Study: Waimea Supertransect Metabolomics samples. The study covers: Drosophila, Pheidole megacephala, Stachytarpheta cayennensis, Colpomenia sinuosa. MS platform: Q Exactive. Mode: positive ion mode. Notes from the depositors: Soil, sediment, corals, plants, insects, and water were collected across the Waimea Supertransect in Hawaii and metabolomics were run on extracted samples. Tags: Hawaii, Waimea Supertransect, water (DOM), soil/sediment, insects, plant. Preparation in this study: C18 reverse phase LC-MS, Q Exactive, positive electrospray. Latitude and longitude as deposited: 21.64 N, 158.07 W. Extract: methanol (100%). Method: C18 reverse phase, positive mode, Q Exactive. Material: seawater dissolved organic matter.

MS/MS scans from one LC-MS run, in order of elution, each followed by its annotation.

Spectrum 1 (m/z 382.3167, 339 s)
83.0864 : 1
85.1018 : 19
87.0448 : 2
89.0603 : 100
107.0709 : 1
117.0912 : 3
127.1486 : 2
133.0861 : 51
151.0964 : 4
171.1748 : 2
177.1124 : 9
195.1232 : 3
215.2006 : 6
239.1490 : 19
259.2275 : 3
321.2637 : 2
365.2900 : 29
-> Ion C19H44NO6+, likely [M+NH4]+ of C19H40O6; structure open. Confidence 1.00.
Candidates for C19H40O6 [M+NH4]+, with the chance of each: 3,6,9,12,15-Pentaoxatetracosan-1-ol, CCCCCCCCCOCCOCCOCCOCCOCCO, p=30%; CC(C)CCCCCCOCCOCCOCCOCCOCCO, p=5%; CCCCCC(C)CCOCCOCCOCCOCCOCCO, p=3%; not listed, p=62%
Annotated peaks: m/z 365.2900 C19H41O6+ loss of NH3; m/z 239.1490 C10H23O6+; m/z 177.1124 C8H17O4+; m/z 133.0861 C6H13O3+; m/z 89.0603 C4H9O2+; m/z 85.1018 C6H13+

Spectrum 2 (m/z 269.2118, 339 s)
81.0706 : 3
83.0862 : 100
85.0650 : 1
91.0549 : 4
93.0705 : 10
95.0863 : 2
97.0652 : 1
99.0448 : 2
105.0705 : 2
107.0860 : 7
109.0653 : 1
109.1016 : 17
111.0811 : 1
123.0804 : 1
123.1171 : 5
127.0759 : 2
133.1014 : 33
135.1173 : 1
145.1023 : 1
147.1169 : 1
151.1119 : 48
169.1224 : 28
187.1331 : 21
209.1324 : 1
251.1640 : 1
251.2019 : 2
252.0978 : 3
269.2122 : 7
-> Ion formula C16H29O3+; adduct and structure open. Confidence 0.99.
Annotated peaks: m/z 269.2122 precursor; m/z 187.1331 C10H19O3+ loss of C6H10; m/z 169.1224 C10H17O2+; m/z 151.1119 C10H15O+; m/z 133.1014 C10H13+; m/z 123.1171 C9H15+; m/z 109.1016 C8H13+; m/z 107.0860 C8H11+; m/z 93.0705 C7H9+; m/z 83.0862 C6H11+

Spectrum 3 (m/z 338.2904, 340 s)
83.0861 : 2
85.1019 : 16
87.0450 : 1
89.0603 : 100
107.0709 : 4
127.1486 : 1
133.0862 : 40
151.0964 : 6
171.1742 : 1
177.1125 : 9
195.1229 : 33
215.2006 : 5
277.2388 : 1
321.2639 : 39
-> Ion C17H40NO5+, likely [M+NH4]+ of C17H36O5; structure open. Class: Organooxygen compounds. Confidence 1.00.
Candidates for C17H36O5 [M+NH4]+, with the chance of each: 2-[2-[2-(2-nonoxyethoxy)ethoxy]ethoxy]ethanol, CCCCCCCCCOCCOCCOCCOCCO, p=34%; 2-[2-[2-[2-(7-methyloctoxy)ethoxy]ethoxy]ethoxy]ethanol, CC(C)CCCCCCOCCOCCOCCOCCO, p=6%; not listed, p=60%
Annotated peaks: m/z 321.2639 C17H37O5+ loss of NH3; m/z 195.1229 C8H19O5+; m/z 151.0964 C6H15O4+; m/z 107.0709 C4H11O3+; m/z 85.1019 C6H13+

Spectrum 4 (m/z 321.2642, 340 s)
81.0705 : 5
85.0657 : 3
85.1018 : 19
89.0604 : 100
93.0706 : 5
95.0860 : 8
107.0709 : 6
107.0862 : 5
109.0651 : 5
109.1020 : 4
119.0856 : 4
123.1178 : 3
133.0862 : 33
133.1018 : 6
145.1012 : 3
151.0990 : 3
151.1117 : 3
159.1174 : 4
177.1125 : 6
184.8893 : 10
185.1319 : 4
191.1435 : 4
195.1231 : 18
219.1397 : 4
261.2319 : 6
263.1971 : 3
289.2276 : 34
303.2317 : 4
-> Ion C17H37O5+, likely [M+H]+ of C17H36O5; structure open. Class: Organooxygen compounds. Confidence 0.96.
Candidates for C17H36O5 [M+H]+, with the chance of each: 2-[2-[2-(2-nonoxyethoxy)ethoxy]ethoxy]ethanol, CCCCCCCCCOCCOCCOCCOCCO, p=17%; not listed, p=83%
Annotated peaks: m/z 195.1231 C8H19O5+; m/z 133.1018 C10H13+; m/z 119.0856 C9H11+; m/z 109.0651 C7H9O+; m/z 107.0862 C8H11+; m/z 107.0709 C4H11O3+; m/z 95.0860 C7H11+; m/z 93.0706 C7H9+; m/z 85.1018 C6H13+; m/z 81.0705 C6H9+

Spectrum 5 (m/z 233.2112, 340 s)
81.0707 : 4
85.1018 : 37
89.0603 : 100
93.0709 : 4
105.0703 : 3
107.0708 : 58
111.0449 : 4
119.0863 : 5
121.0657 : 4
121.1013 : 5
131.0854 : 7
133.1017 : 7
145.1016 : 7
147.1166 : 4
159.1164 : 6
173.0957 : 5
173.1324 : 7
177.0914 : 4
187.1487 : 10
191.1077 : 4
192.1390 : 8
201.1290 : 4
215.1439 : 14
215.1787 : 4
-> Ion C13H29O3+, likely [M+H]+ of C13H28O3; structure open. Confidence 0.96.
Candidates for C13H28O3 [M+H]+, with the chance of each: 2-(2-nonoxyethoxy)ethanol, CCCCCCCCCOCCOCCO, p=27%; 2-[2-(7-methyloctoxy)ethoxy]ethanol, CC(C)CCCCCCOCCOCCO, p=10%; not listed, p=63%
Annotated peaks: m/z 121.1013 C9H13+; m/z 107.0708 C4H11O3+; m/z 93.0709 C7H9+; m/z 85.1018 C6H13+

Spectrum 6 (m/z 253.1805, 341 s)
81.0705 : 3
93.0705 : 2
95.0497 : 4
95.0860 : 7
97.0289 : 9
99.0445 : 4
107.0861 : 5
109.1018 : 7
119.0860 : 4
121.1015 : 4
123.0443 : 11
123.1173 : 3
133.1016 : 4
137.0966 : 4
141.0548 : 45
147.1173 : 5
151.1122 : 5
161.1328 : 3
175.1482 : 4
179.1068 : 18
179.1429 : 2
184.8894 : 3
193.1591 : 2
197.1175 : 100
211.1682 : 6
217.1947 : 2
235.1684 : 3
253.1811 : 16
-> Ion C15H25O3+, likely [M+H]+ of C15H24O3; structure open. Confidence 0.94.
Annotated peaks: m/z 253.1811 precursor; m/z 197.1175 C11H17O3+ loss of C4H8; m/z 179.1068 C11H15O2+ loss of C4H10O; m/z 151.1122 C10H15O+; m/z 147.1173 C11H15+; m/z 141.0548 C7H9O3+; m/z 137.0966 C9H13O+; m/z 133.1016 C10H13+; m/z 123.0443 C7H7O2+; m/z 109.1018 C8H13+; m/z 107.0861 C8H11+; m/z 99.0445 C5H7O2+; m/z 97.0289 C5H5O2+; m/z 95.0860 C7H11+; m/z 95.0497 C6H7O+

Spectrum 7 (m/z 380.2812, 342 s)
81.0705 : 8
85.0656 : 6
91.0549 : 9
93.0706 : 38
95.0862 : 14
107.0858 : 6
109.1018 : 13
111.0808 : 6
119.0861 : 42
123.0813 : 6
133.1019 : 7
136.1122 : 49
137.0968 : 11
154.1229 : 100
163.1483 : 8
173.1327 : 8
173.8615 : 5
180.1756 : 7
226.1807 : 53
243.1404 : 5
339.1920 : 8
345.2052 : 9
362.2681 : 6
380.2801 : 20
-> Ion formula probably C22H38NO4+. Confidence 0.79.
Annotated peaks: m/z 380.2801 precursor; m/z 362.2681 C22H36NO3+ loss of H2O; m/z 226.1807 C13H24NO2+; m/z 180.1756 C12H22N+; m/z 173.1327 C13H17+; m/z 163.1483 C12H19+; m/z 154.1229 C9H16NO+; m/z 137.0968 C9H13O+; m/z 136.1122 C9H14N+; m/z 133.1019 C10H13+; m/z 123.0813 C8H11O+; m/z 119.0861 C9H11+; m/z 111.0808 C7H11O+; m/z 109.1018 C8H13+; m/z 107.0858 C8H11+; m/z 95.0862 C7H11+; m/z 93.0706 C7H9+; m/z 91.0549 C7H7+; m/z 85.0656 C5H9O+; m/z 81.0705 C6H9+

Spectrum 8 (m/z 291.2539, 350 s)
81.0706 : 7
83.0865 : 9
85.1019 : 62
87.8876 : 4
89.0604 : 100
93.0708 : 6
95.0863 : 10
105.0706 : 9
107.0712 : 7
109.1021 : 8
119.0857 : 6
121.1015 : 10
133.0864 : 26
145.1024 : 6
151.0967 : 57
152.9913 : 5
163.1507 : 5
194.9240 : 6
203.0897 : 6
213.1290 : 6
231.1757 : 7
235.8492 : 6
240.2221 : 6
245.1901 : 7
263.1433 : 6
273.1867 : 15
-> Ion C16H35O4+, likely [M+H]+ of C16H34O4; structure open. Confidence 0.95.
Candidates for C16H34O4 [M+H]+, with the chance of each: 2-[2-(2-decoxyethoxy)ethoxy]ethanol, CCCCCCCCCCOCCOCCOCCO, p=30%; 2-[2-[2-(8-methylnonoxy)ethoxy]ethoxy]ethanol, CC(C)CCCCCCCOCCOCCOCCO, p=16%; 2-[2-[2-(7-methylnonoxy)ethoxy]ethoxy]ethanol, CCC(C)CCCCCCOCCOCCOCCO, p=6%; 2-[2-[2-(3-methylnonoxy)ethoxy]ethoxy]ethanol, CCCCCCC(C)CCOCCOCCOCCO, p=6%; not listed, p=42%
Annotated peaks: m/z 151.0967 C6H15O4+; m/z 121.1015 C9H13+; m/z 119.0857 C9H11+; m/z 109.1021 C8H13+; m/z 107.0712 C4H11O3+; m/z 105.0706 C8H9+; m/z 95.0863 C7H11+; m/z 93.0708 C7H9+; m/z 85.1019 C6H13+; m/z 83.0865 C6H11+; m/z 81.0706 C6H9+

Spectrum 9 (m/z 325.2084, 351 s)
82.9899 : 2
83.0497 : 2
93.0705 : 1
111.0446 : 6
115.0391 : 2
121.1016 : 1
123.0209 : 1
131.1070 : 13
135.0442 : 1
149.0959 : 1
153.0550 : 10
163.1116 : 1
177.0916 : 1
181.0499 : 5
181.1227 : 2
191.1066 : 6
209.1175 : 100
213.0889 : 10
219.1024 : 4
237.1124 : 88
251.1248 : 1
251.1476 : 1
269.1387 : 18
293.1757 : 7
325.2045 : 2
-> Unassigned.

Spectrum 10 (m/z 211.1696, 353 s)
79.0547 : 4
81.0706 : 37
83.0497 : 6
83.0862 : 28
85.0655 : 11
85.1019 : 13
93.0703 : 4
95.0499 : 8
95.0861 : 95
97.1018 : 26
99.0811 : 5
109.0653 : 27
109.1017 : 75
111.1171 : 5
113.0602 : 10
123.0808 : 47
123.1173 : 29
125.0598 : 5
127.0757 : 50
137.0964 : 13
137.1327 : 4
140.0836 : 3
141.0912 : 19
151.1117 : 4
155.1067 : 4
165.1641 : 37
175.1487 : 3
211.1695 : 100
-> Ion C13H23O2+, likely [M+H]+ of C13H22O2; structure open. Confidence 0.99.
Annotated peaks: m/z 211.1695 precursor; m/z 165.1641 C12H21+ loss of CH2O2; m/z 155.1067 C9H15O2+ loss of C4H8; m/z 151.1117 C10H15O+ loss of C3H8O; m/z 141.0912 C8H13O2+ loss of C5H10; m/z 137.1327 C10H17+ loss of C3H6O2; m/z 137.0964 C9H13O+ loss of C4H10O; m/z 127.0757 C7H11O2+ loss of C6H12; m/z 125.0598 C7H9O2+ loss of C6H14; m/z 123.1173 C9H15+ loss of C4H8O2; m/z 123.0808 C8H11O+ loss of C5H12O; m/z 113.0602 C6H9O2+ loss of C7H14; m/z 111.1171 C8H15+; m/z 109.1017 C8H13+; m/z 109.0653 C7H9O+; m/z 99.0811 C6H11O+; m/z 97.1018 C7H13+; m/z 95.0861 C7H11+; m/z 95.0499 C6H7O+; m/z 93.0703 C7H9+; m/z 85.1019 C6H13+; m/z 85.0655 C5H9O+; m/z 83.0862 C6H11+; m/z 83.0497 C5H7O+; m/z 81.0706 C6H9+; m/z 79.0547 C6H7+

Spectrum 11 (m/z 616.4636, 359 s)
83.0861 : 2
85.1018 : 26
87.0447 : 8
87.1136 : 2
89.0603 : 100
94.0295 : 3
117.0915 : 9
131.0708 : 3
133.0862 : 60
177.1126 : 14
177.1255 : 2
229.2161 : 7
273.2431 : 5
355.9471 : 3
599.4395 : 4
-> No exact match. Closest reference: Polidocanol, CCCCCCCCCCCCOCCOCCOCCOCCOCCOCCOCCOCCOCCO ([M+NH4]+ 600.4681), shifted by +15.9949 (+O). Formula C30H62O11, [M+NH4]+. The scaffold is a hypothesis.
Annotated peaks: m/z 599.4395 C30H63O11+ loss of NH3; m/z 273.2431 C16H33O3+; m/z 229.2161 C14H29O2+; m/z 177.1126 C8H17O4+; m/z 133.0862 C6H13O3+; m/z 131.0708 C6H11O3+; m/z 117.0915 C6H13O2+; m/z 89.0603 C4H9O2+; m/z 87.0447 C4H7O2+; m/z 85.1018 C6H13+; m/z 83.0861 C6H11+

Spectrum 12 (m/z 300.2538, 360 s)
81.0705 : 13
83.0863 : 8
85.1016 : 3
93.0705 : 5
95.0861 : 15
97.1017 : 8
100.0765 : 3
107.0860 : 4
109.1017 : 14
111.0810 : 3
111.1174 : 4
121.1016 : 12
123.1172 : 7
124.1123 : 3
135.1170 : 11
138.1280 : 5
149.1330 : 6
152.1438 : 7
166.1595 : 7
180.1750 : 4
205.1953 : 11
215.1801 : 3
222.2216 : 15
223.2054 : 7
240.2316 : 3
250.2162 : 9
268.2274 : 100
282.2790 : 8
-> Ion C17H34NO3+, likely [M+H]+ of C17H33NO3; structure open. Confidence 0.99.
Annotated peaks: m/z 268.2274 C16H30NO2+ loss of CH4O; m/z 250.2162 C16H28NO+ loss of CH6O2; m/z 223.2054 C15H27O+ loss of C2H7NO2; m/z 222.2216 C15H28N+ loss of C2H6O3; m/z 205.1953 C15H25+ loss of C2H9NO3; m/z 166.1595 C11H20N+; m/z 152.1438 C10H18N+; m/z 149.1330 C11H17+; m/z 138.1280 C9H16N+; m/z 135.1170 C10H15+; m/z 123.1172 C9H15+; m/z 121.1016 C9H13+; m/z 109.1017 C8H13+; m/z 107.0860 C8H11+; m/z 97.1017 C7H13+; m/z 95.0861 C7H11+; m/z 93.0705 C7H9+; m/z 83.0863 C6H11+; m/z 81.0705 C6H9+

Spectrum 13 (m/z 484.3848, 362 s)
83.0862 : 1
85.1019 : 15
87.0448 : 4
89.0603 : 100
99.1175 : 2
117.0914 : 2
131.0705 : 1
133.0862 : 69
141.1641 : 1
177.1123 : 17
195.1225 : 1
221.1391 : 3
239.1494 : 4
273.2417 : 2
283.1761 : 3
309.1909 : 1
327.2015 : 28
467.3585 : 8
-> Ion C24H54NO8+, likely [M+NH4]+ of C24H50O8; structure open. Class: Organooxygen compounds. Confidence 0.97.
Candidates for C24H50O8 [M+NH4]+, with the chance of each: CCCCCCCCCCOCCOCCOCCOCCOCCOCCOCCO, p=56%; not listed, p=44%
Annotated peaks: m/z 467.3585 C24H51O8+ loss of NH3; m/z 327.2015 C14H31O8+; m/z 239.1494 C10H23O6+; m/z 177.1123 C8H17O4+; m/z 133.0862 C6H13O3+; m/z 89.0603 C4H9O2+; m/z 85.1019 C6H13+

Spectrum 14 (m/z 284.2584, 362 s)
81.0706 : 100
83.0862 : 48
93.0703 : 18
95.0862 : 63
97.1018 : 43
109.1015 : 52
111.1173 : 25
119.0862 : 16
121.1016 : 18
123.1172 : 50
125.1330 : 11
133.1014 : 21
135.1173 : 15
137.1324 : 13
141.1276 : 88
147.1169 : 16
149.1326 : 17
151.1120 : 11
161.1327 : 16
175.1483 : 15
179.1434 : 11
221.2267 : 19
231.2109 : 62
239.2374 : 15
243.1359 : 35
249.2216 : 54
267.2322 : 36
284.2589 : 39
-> Ion formula C17H34NO2+; adduct and structure open. Confidence 1.00.
Annotated peaks: m/z 284.2589 precursor; m/z 267.2322 C17H31O2+ loss of NH3; m/z 249.2216 C17H29O+ loss of H2O + NH3; m/z 239.2374 C16H31O+ loss of CH3NO; m/z 231.2109 C17H27+ loss of 2 H2O + NH3; m/z 221.2267 C16H29+ loss of CH5NO2; m/z 151.1120 C10H15O+; m/z 149.1326 C11H17+; m/z 147.1169 C11H15+; m/z 141.1276 C9H17O+; m/z 137.1324 C10H17+; m/z 135.1173 C10H15+; m/z 133.1014 C10H13+; m/z 125.1330 C9H17+; m/z 123.1172 C9H15+; m/z 121.1016 C9H13+; m/z 119.0862 C9H11+; m/z 111.1173 C8H15+; m/z 109.1015 C8H13+; m/z 97.1018 C7H13+; m/z 95.0862 C7H11+; m/z 93.0703 C7H9+; m/z 83.0862 C6H11+; m/z 81.0706 C6H9+

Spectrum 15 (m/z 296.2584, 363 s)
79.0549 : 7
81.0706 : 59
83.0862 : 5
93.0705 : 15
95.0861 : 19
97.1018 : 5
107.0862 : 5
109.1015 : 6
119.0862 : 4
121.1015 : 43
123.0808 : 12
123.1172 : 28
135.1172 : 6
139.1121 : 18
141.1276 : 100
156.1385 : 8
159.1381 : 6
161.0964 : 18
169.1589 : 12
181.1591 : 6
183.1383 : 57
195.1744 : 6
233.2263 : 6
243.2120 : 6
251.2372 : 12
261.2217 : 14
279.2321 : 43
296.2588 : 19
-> Ion formula C18H34NO2+; adduct and structure open. Confidence 1.00.
Annotated peaks: m/z 296.2588 precursor; m/z 279.2321 C18H31O2+ loss of NH3; m/z 261.2217 C18H29O+ loss of H2O + NH3; m/z 251.2372 C17H31O+ loss of CH3NO; m/z 243.2120 C18H27+ loss of 2 H2O + NH3; m/z 233.2263 C17H29+ loss of CH5NO2; m/z 195.1744 C13H23O+; m/z 183.1383 C11H19O2+; m/z 181.1591 C12H21O+; m/z 169.1589 C11H21O+; m/z 161.0964 C11H13O+; m/z 159.1381 C9H19O2+; m/z 156.1385 C9H18NO+; m/z 141.1276 C9H17O+; m/z 139.1121 C9H15O+; m/z 135.1172 C10H15+; m/z 123.1172 C9H15+; m/z 123.0808 C8H11O+; m/z 121.1015 C9H13+; m/z 119.0862 C9H11+; m/z 109.1015 C8H13+; m/z 107.0862 C8H11+; m/z 97.1018 C7H13+; m/z 95.0861 C7H11+; m/z 93.0705 C7H9+; m/z 83.0862 C6H11+; m/z 81.0706 C6H9+; m/z 79.0549 C6H7+

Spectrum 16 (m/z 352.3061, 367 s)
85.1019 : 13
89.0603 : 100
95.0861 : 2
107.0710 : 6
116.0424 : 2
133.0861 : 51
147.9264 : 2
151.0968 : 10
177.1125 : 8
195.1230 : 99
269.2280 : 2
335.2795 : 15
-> Ion C18H42NO5+, likely [M+NH4]+ of C18H38O5; structure open. Class: Organooxygen compounds. Confidence 0.98.
Candidates for C18H38O5 [M+NH4]+, with the chance of each: 2-[2-[2-(2-decoxyethoxy)ethoxy]ethoxy]ethanol, CCCCCCCCCCOCCOCCOCCOCCO, p=37%; 2-[2-[2-[2-(8-methylnonoxy)ethoxy]ethoxy]ethoxy]ethanol, CC(C)CCCCCCCOCCOCCOCCOCCO, p=5%; not listed, p=58%
Annotated peaks: m/z 335.2795 C18H39O5+ loss of NH3; m/z 195.1230 C8H19O5+; m/z 151.0968 C6H15O4+; m/z 107.0710 C4H11O3+; m/z 85.1019 C6H13+

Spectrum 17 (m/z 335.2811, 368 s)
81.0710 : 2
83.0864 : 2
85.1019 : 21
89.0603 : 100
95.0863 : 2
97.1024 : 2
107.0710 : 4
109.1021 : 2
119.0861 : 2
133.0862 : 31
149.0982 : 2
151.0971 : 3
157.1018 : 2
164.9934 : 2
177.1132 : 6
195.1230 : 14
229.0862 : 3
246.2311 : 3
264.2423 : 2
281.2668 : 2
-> Ion C18H39O5+, likely [M+H]+ of C18H38O5; structure open. Class: Organooxygen compounds. Confidence 0.99.
Candidates for C18H38O5 [M+H]+, with the chance of each: 2-[2-[2-(2-decoxyethoxy)ethoxy]ethoxy]ethanol, CCCCCCCCCCOCCOCCOCCOCCO, p=30%; 2-[2-[2-[2-(3-methylnonoxy)ethoxy]ethoxy]ethoxy]ethanol, CCCCCCC(C)CCOCCOCCOCCOCCO, p=7%; 2-[2-[2-[2-(8-methylnonoxy)ethoxy]ethoxy]ethoxy]ethanol, CC(C)CCCCCCCOCCOCCOCCOCCO, p=6%; 2-[2-[2-[2-(7-methylnonoxy)ethoxy]ethoxy]ethoxy]ethanol, CCC(C)CCCCCCOCCOCCOCCOCCO, p=3%; not listed, p=54%
Annotated peaks: m/z 195.1230 C8H19O5+; m/z 107.0710 C4H11O3+; m/z 85.1019 C6H13+

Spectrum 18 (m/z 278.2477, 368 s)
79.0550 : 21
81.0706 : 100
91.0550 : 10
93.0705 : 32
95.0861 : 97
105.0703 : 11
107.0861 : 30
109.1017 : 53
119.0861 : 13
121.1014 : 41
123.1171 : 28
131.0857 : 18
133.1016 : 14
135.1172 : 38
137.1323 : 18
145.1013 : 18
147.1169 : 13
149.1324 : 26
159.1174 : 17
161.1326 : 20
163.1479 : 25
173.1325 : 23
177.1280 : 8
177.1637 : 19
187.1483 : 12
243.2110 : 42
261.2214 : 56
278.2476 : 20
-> Ion formula C18H32NO+; adduct and structure open. Confidence 0.96.
Annotated peaks: m/z 278.2476 precursor; m/z 261.2214 C18H29O+ loss of NH3; m/z 243.2110 C18H27+ loss of H2O + NH3; m/z 177.1637 C13H21+; m/z 177.1280 C12H17O+; m/z 163.1479 C12H19+; m/z 161.1326 C12H17+; m/z 149.1324 C11H17+; m/z 147.1169 C11H15+; m/z 145.1013 C11H13+; m/z 137.1323 C10H17+; m/z 135.1172 C10H15+; m/z 133.1016 C10H13+; m/z 131.0857 C10H11+; m/z 123.1171 C9H15+; m/z 121.1014 C9H13+; m/z 119.0861 C9H11+; m/z 109.1017 C8H13+; m/z 107.0861 C8H11+; m/z 105.0703 C8H9+; m/z 95.0861 C7H11+; m/z 93.0705 C7H9+; m/z 91.0550 C7H7+; m/z 81.0706 C6H9+; m/z 79.0550 C6H7+

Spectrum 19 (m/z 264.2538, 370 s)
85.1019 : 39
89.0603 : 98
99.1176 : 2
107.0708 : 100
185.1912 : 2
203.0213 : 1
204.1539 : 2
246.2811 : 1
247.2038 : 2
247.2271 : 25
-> Ion C14H34NO3+, likely [M+NH4]+ of C14H30O3; structure open. Class: Organooxygen compounds. Confidence 0.98.
Candidates for C14H30O3 [M+NH4]+, with the chance of each: 2-(2-decoxyethoxy)ethanol, CCCCCCCCCCOCCOCCO, p=30%; 2-[2-(8-methylnonoxy)ethoxy]ethanol, CC(C)CCCCCCCOCCOCCO, p=7%; not listed, p=63%
Annotated peaks: m/z 247.2271 C14H31O3+ loss of NH3; m/z 107.0708 C4H11O3+; m/z 85.1019 C6H13+

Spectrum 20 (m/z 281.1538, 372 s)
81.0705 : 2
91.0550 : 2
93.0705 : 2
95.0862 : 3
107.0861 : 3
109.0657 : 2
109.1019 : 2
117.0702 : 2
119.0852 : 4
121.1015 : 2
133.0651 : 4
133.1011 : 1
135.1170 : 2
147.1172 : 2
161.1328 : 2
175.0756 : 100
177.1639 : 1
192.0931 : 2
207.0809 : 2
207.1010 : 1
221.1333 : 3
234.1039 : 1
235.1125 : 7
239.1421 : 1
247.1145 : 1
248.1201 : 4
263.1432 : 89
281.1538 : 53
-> Ion C19H21O2+, likely [M+H]+ of C19H20O2; structure open. Confidence 0.83.
Annotated peaks: m/z 281.1538 precursor; m/z 263.1432 C19H19O+ loss of H2O; m/z 235.1125 C17H15O+ loss of C2H6O; m/z 175.0756 C11H11O2+; m/z 119.0852 C9H11+
